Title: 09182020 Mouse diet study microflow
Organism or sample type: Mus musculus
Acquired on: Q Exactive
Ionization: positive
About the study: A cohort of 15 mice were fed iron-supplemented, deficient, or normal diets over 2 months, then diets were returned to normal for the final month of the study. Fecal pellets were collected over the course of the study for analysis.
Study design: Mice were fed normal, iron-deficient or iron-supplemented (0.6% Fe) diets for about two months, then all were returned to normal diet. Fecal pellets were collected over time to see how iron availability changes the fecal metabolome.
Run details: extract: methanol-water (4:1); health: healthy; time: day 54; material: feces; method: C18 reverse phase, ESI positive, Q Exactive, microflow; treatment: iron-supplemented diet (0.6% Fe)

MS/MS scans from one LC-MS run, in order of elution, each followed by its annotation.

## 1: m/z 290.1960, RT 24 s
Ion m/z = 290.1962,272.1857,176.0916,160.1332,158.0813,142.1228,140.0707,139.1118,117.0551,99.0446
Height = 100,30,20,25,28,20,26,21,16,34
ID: Best ion formula, uncertain: C14H28NO5+.
Peaks:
99.0446 C5H7O2+
117.0551 C5H9O3+
139.1118 C9H15O+
140.0707 C7H10NO2+
142.1228 C8H16NO+
158.0813 C7H12NO3+
160.1332 C8H18NO2+
176.0916 C7H14NO4+
272.1857 C14H26NO4+
290.1962 C14H28NO5+ (precursor)

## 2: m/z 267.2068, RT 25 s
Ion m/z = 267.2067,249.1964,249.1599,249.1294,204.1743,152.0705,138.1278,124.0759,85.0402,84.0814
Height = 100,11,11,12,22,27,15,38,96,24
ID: The ion is best explained as C15H27N2O2+.
Peaks:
84.0814 C5H10N+
85.0402 C3H5N2O+
124.0759 C7H10NO+
138.1278 C9H16N+
152.0705 C8H10NO2+
204.1743 C14H22N+
249.1964 C15H25N2O+
267.2067 C15H27N2O2+ (precursor)

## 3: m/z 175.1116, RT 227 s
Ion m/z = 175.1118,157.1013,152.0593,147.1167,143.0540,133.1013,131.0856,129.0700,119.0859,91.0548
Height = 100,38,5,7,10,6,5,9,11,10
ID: The ion is C12H15O+. Possibly formed in the source.
Peaks:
91.0548 C7H7+
119.0859 C9H11+
129.0700 C10H9+
131.0856 C10H11+
147.1167 C11H15+
157.1013 C12H13+
175.1118 C12H15O+ (precursor)

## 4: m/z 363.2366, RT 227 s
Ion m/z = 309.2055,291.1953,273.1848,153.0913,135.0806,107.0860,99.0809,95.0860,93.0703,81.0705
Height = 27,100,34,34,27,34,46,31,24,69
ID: Ion C18H35O7+, likely [M+H]+ of C18H34O7; structure open.
Peaks:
81.0705 C6H9+
93.0703 C7H9+
95.0860 C7H11+
99.0809 C6H11O+
107.0860 C8H11+
135.0806 C9H11O+
153.0913 C9H13O2+
273.1848 C18H25O2+
291.1953 C18H27O3+

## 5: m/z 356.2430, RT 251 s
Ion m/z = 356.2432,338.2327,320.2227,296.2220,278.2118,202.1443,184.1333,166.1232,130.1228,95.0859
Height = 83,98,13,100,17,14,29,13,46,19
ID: The ion is C19H34NO5+.
Peaks:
95.0859 C7H11+
130.1228 C7H16NO+
166.1232 C10H16NO+
184.1333 C10H18NO2+
202.1443 C10H20NO3+
278.2118 C17H28NO2+
296.2220 C17H30NO3+
320.2227 C19H30NO3+
338.2327 C19H32NO4+
356.2432 C19H34NO5+ (precursor)

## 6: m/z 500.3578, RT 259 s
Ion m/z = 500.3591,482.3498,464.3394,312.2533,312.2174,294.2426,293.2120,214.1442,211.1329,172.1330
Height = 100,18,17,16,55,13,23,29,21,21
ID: Best ion formula, uncertain: C27H50NO7+.
Peaks:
172.1330 C9H18NO2+
211.1329 C12H19O3+
214.1442 C11H20NO3+
293.2120 C18H29O3+
294.2426 C18H32NO2+
312.2174 C17H30NO4+
312.2533 C18H34NO3+
464.3394 C27H46NO5+
482.3498 C27H48NO6+
500.3591 C27H50NO7+ (precursor)

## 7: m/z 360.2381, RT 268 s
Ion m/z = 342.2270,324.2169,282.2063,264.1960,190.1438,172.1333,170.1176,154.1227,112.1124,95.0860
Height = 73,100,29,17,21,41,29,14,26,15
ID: Ion C18H34NO6+, likely [M+H]+ of C18H33NO6; structure open.
Peaks:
95.0860 C7H11+
112.1124 C7H14N+
154.1227 C9H16NO+
170.1176 C9H16NO2+
172.1333 C9H18NO2+
190.1438 C9H20NO3+
264.1960 C16H26NO2+
282.2063 C16H28NO3+
324.2169 C18H30NO4+

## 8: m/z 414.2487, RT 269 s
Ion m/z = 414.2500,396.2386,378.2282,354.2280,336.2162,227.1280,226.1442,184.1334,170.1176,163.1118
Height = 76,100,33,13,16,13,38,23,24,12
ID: Formula only (level 4): C21H35NO7, [M+H]+.
Peaks:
163.1118 C11H15O+
170.1176 C9H16NO2+
184.1334 C10H18NO2+
226.1442 C12H20NO3+
227.1280 C12H19O4+
354.2280 C19H32NO5+
378.2282 C21H32NO5+
396.2386 C21H34NO6+
414.2500 C21H36NO7+ (precursor)
